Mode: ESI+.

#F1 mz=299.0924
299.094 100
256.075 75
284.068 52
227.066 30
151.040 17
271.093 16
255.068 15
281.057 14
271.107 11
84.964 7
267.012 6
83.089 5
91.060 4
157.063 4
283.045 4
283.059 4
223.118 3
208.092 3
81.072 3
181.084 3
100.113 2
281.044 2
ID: Likely formula C17H14O5 ([M+H]+, ion C17H15O5+). Observed at 4.1 min.
Peak assignments: m/z 299.094 precursor | m/z 151.040 C8H7O3+
Ranked candidates for C17H14O5 [M+H]+: 12% COc1ccc(-c2cc(=O)c3c(C)cc(O)cc3o2)cc1O | 4% Apigenin dimethyl ether, COc1ccc(-c2cc(=O)c3c(O)cc(OC)cc3o2)cc1 | 4% 5,7-dihydroxy-2-(3-methoxy-4-methylphenyl)chromen-4-one, COc1cc(-c2cc(=O)c3c(O)cc(O)cc3o2)ccc1C | 80% none of these

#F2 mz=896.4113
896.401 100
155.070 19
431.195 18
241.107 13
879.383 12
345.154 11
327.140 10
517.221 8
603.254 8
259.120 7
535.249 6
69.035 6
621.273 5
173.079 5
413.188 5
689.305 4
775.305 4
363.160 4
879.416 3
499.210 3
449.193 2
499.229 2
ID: Composition C40H66NO21+; not identified further. Observed at 5.7 min.
Peak assignments: m/z 879.383 C40H63O21+ | m/z 621.273 C28H45O15+ | m/z 603.254 C24H43O17+ | m/z 413.188 C31H25O+ | m/z 363.160 C23H23O4+ | m/z 345.154 C16H25O8+ | m/z 327.140 C23H19O2+ | m/z 241.107 C12H17O5+ | m/z 155.070 C8H11O3+

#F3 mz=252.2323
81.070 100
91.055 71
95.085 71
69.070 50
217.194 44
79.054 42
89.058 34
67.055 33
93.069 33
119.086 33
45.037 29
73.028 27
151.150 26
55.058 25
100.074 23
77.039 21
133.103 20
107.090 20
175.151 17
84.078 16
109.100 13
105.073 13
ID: Composition C16H30NO+; not identified further. Observed at 6.2 min.
Peak assignments: m/z 217.194 C16H25+ | m/z 119.086 C9H11+ | m/z 109.100 C8H13+ | m/z 100.074 C5H10NO+ | m/z 95.085 C7H11+ | m/z 93.069 C7H9+ | m/z 91.055 C7H7+ | m/z 81.070 C6H9+ | m/z 79.054 C6H7+ | m/z 77.039 C6H5+ | m/z 69.070 C5H9+ | m/z 67.055 C5H7+

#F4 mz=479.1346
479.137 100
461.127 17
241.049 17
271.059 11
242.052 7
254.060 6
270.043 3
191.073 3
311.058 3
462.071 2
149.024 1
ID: Likely formula C26H22O9 ([M+H]+, ion C26H23O9+). Observed at 4.2 min.
Peak assignments: m/z 479.137 precursor | m/z 461.127 C26H21O8+ | m/z 311.058 C17H11O6+ | m/z 271.059 C15H11O5+ | m/z 241.049 C14H9O4+ | m/z 149.024 C8H5O3+
Ranked candidates for C26H22O9 [M+H]+: 5% COc1cc(C2Oc3ccc4c(=O)c(-c5ccc(O)cc5)coc4c3OC2CO)cc(OC)c1O (in silico) | 5% COc1cc(C2Oc3cc(O)c4c(=O)cc(-c5ccccc5)oc4c3OC2CO)cc(OC)c1O (in silico) | 4% COc1cc(C2Oc3cc4oc(-c5ccccc5)cc(=O)c4c(O)c3OC2CO)cc(OC)c1O (in silico) | 3% COc1cc(C2Oc3ccc(C=C4Oc5cc(O)ccc5C4=O)cc3OC2CO)cc(OC)c1O | 3% COc1cc(C2Oc3cc4oc(-c5ccc(O)cc5)cc(=O)c4cc3OC2CO)cc(OC)c1O (in silico) | 80% none of these

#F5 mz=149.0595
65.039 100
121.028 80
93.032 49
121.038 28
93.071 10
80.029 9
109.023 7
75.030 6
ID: Composition C9H9O2+; not identified further. Observed at 5.9 min.
Peak assignments: m/z 121.028 C7H5O2+ | m/z 93.071 C7H9+ | m/z 93.032 C6H5O+ | m/z 65.039 C5H5+

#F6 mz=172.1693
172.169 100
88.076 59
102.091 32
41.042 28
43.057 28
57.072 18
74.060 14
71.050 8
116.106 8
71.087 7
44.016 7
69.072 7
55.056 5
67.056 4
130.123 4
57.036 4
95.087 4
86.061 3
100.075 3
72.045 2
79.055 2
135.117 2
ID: Likely formula C10H21NO ([M+H]+, ion C10H22NO+). Observed at 6.1 min.
Peak assignments: m/z 172.169 precursor | m/z 130.123 C7H16NO+ | m/z 116.106 C6H14NO+ | m/z 102.091 C5H12NO+ | m/z 100.075 C5H10NO+ | m/z 95.087 C7H11+ | m/z 88.076 C4H10NO+ | m/z 86.061 C4H8NO+ | m/z 74.060 C3H8NO+ | m/z 71.087 C5H11+ | m/z 71.050 C4H7O+
Ranked candidates for C10H21NO [M+H]+: 49% Decanamide, CCCCCCCCCC(N)=O | 51% none of these

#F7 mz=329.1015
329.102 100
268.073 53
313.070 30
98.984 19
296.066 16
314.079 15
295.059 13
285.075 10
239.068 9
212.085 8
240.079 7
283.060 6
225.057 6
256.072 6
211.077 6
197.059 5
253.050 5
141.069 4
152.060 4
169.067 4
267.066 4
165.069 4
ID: Likely formula C18H16O6 ([M+H]+, ion C18H17O6+). Class: Flavonoids. Observed at 4.3 min.
Peak assignments: m/z 329.102 precursor | m/z 313.070 C17H13O6+ | m/z 295.059 C17H11O5+ | m/z 285.075 C16H13O5+ | m/z 283.060 C16H11O5+ | m/z 267.066 C16H11O4+ | m/z 253.050 C15H9O4+ | m/z 239.068 C15H11O3+ | m/z 211.077 C14H11O2+ | m/z 197.059 C13H9O2+ | m/z 165.069 C13H9+ | m/z 141.069 C11H9+

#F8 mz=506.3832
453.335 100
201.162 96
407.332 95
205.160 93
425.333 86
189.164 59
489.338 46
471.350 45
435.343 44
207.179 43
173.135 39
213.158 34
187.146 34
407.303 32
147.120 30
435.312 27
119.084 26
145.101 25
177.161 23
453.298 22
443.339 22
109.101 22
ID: Composition C30H52NO5+; not identified further. Class: Prenol lipids. Observed at 6.3 min.
Peak assignments: m/z 471.350 C30H47O4+ | m/z 453.335 C30H45O3+ | m/z 435.343 C27H47O4+ | m/z 435.312 C26H43O5+ | m/z 407.332 C29H43O+ | m/z 205.160 C14H21O+ | m/z 201.162 C15H21+ | m/z 189.164 C14H21+ | m/z 145.101 C11H13+ | m/z 119.084 C9H11+ | m/z 109.101 C8H13+

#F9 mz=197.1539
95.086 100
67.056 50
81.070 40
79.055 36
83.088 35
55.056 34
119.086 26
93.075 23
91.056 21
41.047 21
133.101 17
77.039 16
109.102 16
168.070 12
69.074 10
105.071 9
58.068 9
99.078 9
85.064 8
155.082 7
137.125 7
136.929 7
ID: Composition C12H21O2+; not identified further. Observed at 4.6 min.
Peak assignments: m/z 133.101 C10H13+ | m/z 119.086 C9H11+ | m/z 109.102 C8H13+ | m/z 105.071 C8H9+ | m/z 95.086 C7H11+ | m/z 91.056 C7H7+ | m/z 85.064 C5H9O+ | m/z 81.070 C6H9+ | m/z 79.055 C6H7+ | m/z 77.039 C6H5+ | m/z 67.056 C5H7+

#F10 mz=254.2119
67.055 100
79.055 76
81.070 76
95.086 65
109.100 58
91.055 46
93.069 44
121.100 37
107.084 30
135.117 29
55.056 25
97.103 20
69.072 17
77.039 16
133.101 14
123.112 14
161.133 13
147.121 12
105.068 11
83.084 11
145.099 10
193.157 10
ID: Level 3: related to the [M+H]+ ion of rosiptor, C=C1CCC2C(CN)C(C3(C)CCC(O)CC3CO)CCC12C, with -C5H8 (-68.0626 Da). Ion C15H28NO2+, neutral C15H27NO2. Reads as a prenyl unit removed. The formula is firmer than the structure. Observed at 5.7 min.
Peak assignments: m/z 161.133 C12H17+ | m/z 135.117 C10H15+ | m/z 133.101 C10H13+ | m/z 121.100 C9H13+ | m/z 109.100 C8H13+ | m/z 105.068 C8H9+ | m/z 95.086 C7H11+ | m/z 93.069 C7H9+ | m/z 91.055 C7H7+ | m/z 83.084 C6H11+ | m/z 81.070 C6H9+ | m/z 79.055 C6H7+ | m/z 77.039 C6H5+ | m/z 67.055 C5H7+ | m/z 55.056 C4H7+

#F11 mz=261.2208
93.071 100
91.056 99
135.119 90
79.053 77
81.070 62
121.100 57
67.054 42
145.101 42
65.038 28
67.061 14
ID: Composition C18H29O+; not identified further. Observed at 6.4 min.
Peak assignments: m/z 145.101 C11H13+ | m/z 121.100 C9H13+ | m/z 93.071 C7H9+ | m/z 91.056 C7H7+ | m/z 81.070 C6H9+ | m/z 79.053 C6H7+ | m/z 67.054 C5H7+ | m/z 65.038 C5H5+

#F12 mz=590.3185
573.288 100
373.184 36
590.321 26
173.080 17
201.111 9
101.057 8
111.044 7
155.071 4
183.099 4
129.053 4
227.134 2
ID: Likely formula C28H44O12 ([M+NH4]+, ion C28H48NO12+). Observed at 5.6 min.
Peak assignments: m/z 590.321 precursor | m/z 573.288 C28H45O12+ | m/z 373.184 C18H29O8+ | m/z 201.111 C10H17O4+ | m/z 173.080 C8H13O4+ | m/z 155.071 C8H11O3+ | m/z 111.044 C6H7O2+
Ranked candidates for C28H44O12 [M+NH4]+: 11% O=C1CCCCC(=O)OCCCCOC(=O)CCC(=O)OCCCCOC(=O)CCCCC(=O)OCCCCO1 (in silico) | 89% none of these

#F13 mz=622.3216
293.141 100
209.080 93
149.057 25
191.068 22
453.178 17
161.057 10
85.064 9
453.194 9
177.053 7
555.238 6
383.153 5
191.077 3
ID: Composition C32H48NO11+; not identified further. Observed at 6.5 min.
Peak assignments: m/z 453.178 C22H29O10+ | m/z 383.153 C15H27O11+ | m/z 209.080 C11H13O4+ | m/z 85.064 C5H9O+

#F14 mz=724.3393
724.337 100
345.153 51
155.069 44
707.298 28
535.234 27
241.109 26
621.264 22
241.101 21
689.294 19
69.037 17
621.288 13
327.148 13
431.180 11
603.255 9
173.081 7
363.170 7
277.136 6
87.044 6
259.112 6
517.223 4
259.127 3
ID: Composition C32H54NO17+; not identified further. Class: Carboxylic acids and derivatives. Observed at 5.2 min.
Peak assignments: m/z 724.337 precursor | m/z 603.255 C24H43O17+ | m/z 535.234 C24H39O13+ | m/z 517.223 C24H37O12+ | m/z 345.153 C16H25O8+ | m/z 259.112 C19H15O+ | m/z 241.101 C19H13+ | m/z 173.081 C8H13O4+ | m/z 155.069 C8H11O3+ | m/z 87.044 C4H7O2+

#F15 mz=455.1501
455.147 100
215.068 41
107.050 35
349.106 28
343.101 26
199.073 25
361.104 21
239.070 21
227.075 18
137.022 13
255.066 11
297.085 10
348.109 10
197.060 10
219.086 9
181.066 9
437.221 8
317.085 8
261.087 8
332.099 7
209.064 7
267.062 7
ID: Formula C28H22O6, ion [M+H]+. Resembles epsilon-viniferin (c1c(O)cc(C2c3c(C=Cc4ccc(O)cc4)cc(O)cc3OC2c2ccc(O)cc2)cc1O) but not peak for peak; possibly an isomer. (Phenylpropanoids and polyketides / 2-arylbenzofuran flavonoids). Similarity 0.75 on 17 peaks. Observed at 3.9 min.
Peak assignments: m/z 455.147 precursor | m/z 361.104 C22H17O5+ | m/z 349.106 C21H17O5+ | m/z 255.066 C15H11O4+ | m/z 239.070 C15H11O3+ | m/z 215.068 C13H11O3+ | m/z 199.073 C13H11O2+ | m/z 197.060 C13H9O2+ | m/z 181.066 C13H9O+ | m/z 137.022 C7H5O3+ | m/z 107.050 C7H7O+

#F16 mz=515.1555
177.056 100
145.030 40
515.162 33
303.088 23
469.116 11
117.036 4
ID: Precursor ion composition C20H29F2O13+; no structure assigned. Observed at 3.9 min.
Peak assignments: m/z 515.162 precursor | m/z 469.116 C18H23F2O12+ | m/z 177.056 C7H10FO4+ | m/z 117.036 C5H6FO2+

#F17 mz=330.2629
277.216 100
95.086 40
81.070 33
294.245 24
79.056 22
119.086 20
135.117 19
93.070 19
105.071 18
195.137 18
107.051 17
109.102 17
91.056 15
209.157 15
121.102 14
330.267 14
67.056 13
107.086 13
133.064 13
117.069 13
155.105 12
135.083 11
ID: Composition C18H36NO4+; not identified further. Observed at 5.1 min.
Peak assignments: m/z 330.267 precursor | m/z 294.245 C18H32NO2+ | m/z 277.216 C18H29O2+ | m/z 155.105 C9H15O2+ | m/z 135.117 C10H15+ | m/z 133.064 C9H9O+ | m/z 121.102 C9H13+ | m/z 119.086 C9H11+ | m/z 117.069 C9H9+ | m/z 109.102 C8H13+ | m/z 107.086 C8H11+ | m/z 107.051 C7H7O+ | m/z 105.071 C8H9+ | m/z 95.086 C7H11+ | m/z 93.070 C7H9+ | m/z 81.070 C6H9+ | m/z 79.056 C6H7+

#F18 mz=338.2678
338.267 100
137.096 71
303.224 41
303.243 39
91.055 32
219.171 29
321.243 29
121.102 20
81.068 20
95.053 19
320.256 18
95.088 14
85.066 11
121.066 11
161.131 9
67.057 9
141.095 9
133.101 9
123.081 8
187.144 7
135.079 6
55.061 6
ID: Composition C20H36NO3+; not identified further. Observed at 6.2 min.
Peak assignments: m/z 338.267 precursor | m/z 321.243 C20H33O3+ | m/z 320.256 C20H34NO2+ | m/z 137.096 C9H13O+ | m/z 135.079 C9H11O+ | m/z 133.101 C10H13+ | m/z 123.081 C8H11O+ | m/z 121.102 C9H13+ | m/z 121.066 C8H9O+ | m/z 91.055 C7H7+ | m/z 85.066 C5H9O+

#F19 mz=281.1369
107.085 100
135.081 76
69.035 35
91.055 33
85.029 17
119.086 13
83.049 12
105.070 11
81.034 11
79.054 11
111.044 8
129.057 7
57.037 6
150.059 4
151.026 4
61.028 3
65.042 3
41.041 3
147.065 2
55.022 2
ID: Composition C15H21O5+; not identified further. Observed at 6.0 min.
Peak assignments: m/z 135.081 C9H11O+ | m/z 119.086 C9H11+ | m/z 111.044 C6H7O2+ | m/z 107.085 C8H11+ | m/z 105.070 C8H9+ | m/z 91.055 C7H7+ | m/z 85.029 C4H5O2+ | m/z 83.049 C5H7O+ | m/z 81.034 C5H5O+ | m/z 79.054 C6H7+ | m/z 69.035 C4H5O+
Ranked candidates for C15H22O6 [M+H-H2O]+: 27% Cc1ccc(C2OC(CO)C(O)C(C(O)CO)O2)cc1C | 9% Cc1ccc(C2OCC(O)C(C(O)C(O)CO)O2)cc1C | 7% Cc1ccc(C2OCC(O)C(C(O)C(O)CO)O2)c(C)c1 | 57% none of these

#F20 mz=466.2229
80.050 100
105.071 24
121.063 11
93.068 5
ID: Composition C27H32NO6+; not identified further. Another ion of the same compound would help confirm this. Observed at 5.7 min.
Peak assignments: m/z 105.071 C8H9+ | m/z 80.050 C5H6N+

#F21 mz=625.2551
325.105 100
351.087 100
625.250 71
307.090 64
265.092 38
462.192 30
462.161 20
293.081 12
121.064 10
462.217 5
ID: Grossamide or its isomer, COc1cc(C2Oc3c(OC)cc(C=CC(=O)NCCc4ccc(O)cc4)cc3C2C(=O)NCCc2ccc(O)cc2)ccc1O or a close isomer (C36H36N2O8, [M+H]+). Class: 2-arylbenzofuran flavonoids. Observed at 4.3 min.
Peak assignments: m/z 625.250 precursor | m/z 462.192 C27H28NO6+ | m/z 351.087 C20H15O6+ | m/z 307.090 C14H15N2O6+ | m/z 293.081 C18H13O4+ | m/z 265.092 C10H17O8+ | m/z 121.064 C8H9O+
Ranked candidates for C36H36N2O8 [M+H]+: 49% Grossamide or its isomer, COc1cc(C2Oc3c(OC)cc(C=CC(=O)NCCc4ccc(O)cc4)cc3C2C(=O)NCCc2ccc(O)cc2)ccc1O | 3% COc1cc(C=C(Oc2ccc(C=CC(=O)NCCc3ccc(O)cc3)cc2OC)C(=O)NCCc2ccc(O)cc2)ccc1O | 48% none of these

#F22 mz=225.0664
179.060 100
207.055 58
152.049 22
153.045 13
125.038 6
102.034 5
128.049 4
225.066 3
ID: phenazine-1-carboxylic acid, C13H8N2O2, [M+H]+, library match (level 2). SMILES c12cccc(C(=O)O)c1nc1ccccc1n2. Belongs to Diazanaphthalenes. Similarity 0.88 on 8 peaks. Observed at 4.1 min.
Peak assignments: m/z 225.066 precursor | m/z 207.055 C13H7N2O+ | m/z 179.060 C12H7N2+ | m/z 152.049 C11H6N+ | m/z 128.049 C9H6N+ | m/z 102.034 C7H4N+

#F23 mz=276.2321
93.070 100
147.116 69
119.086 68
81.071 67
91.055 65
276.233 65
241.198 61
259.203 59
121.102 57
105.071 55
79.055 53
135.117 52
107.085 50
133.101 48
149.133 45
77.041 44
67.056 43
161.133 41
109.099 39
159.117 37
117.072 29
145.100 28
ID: Composition C18H30NO+; not identified further. Observed at 4.7 min.
Peak assignments: m/z 276.233 precursor | m/z 259.203 C18H27O+ | m/z 161.133 C12H17+ | m/z 159.117 C12H15+ | m/z 149.133 C11H17+ | m/z 147.116 C11H15+ | m/z 145.100 C11H13+ | m/z 135.117 C10H15+ | m/z 133.101 C10H13+ | m/z 121.102 C9H13+ | m/z 119.086 C9H11+ | m/z 107.085 C8H11+ | m/z 105.071 C8H9+ | m/z 93.070 C7H9+ | m/z 91.055 C7H7+ | m/z 81.071 C6H9+ | m/z 79.055 C6H7+

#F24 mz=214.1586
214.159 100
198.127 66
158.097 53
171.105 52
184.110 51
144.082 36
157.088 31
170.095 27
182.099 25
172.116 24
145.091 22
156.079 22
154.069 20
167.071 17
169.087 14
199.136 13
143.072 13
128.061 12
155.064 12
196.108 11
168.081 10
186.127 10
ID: Composition C15H20N+; not identified further. Observed at 3.9 min.
Peak assignments: m/z 214.159 precursor | m/z 198.127 C14H16N+ | m/z 186.127 C13H16N+ | m/z 184.110 C13H14N+ | m/z 170.095 C12H12N+ | m/z 158.097 C11H12N+ | m/z 156.079 C11H10N+ | m/z 144.082 C10H10N+

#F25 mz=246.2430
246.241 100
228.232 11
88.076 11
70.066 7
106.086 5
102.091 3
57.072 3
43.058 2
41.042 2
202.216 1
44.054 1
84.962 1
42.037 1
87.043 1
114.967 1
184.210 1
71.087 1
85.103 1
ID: Composition C14H32NO2+; not identified further. Observed at 4.8 min.
Peak assignments: m/z 246.241 precursor | m/z 228.232 C14H30NO+ | m/z 202.216 C12H28NO+ | m/z 87.043 C4H7O2+

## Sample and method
Source given for the study: unidentified soil organisms
MS platform: TripleTOF 5600
Study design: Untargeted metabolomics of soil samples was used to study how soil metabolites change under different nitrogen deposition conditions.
Sample metadata: material: soil; method: positive mode, TripleTOF 5600
Study: Nitrogen deposition soil samples
Keywords: untargeted soil metabolomics
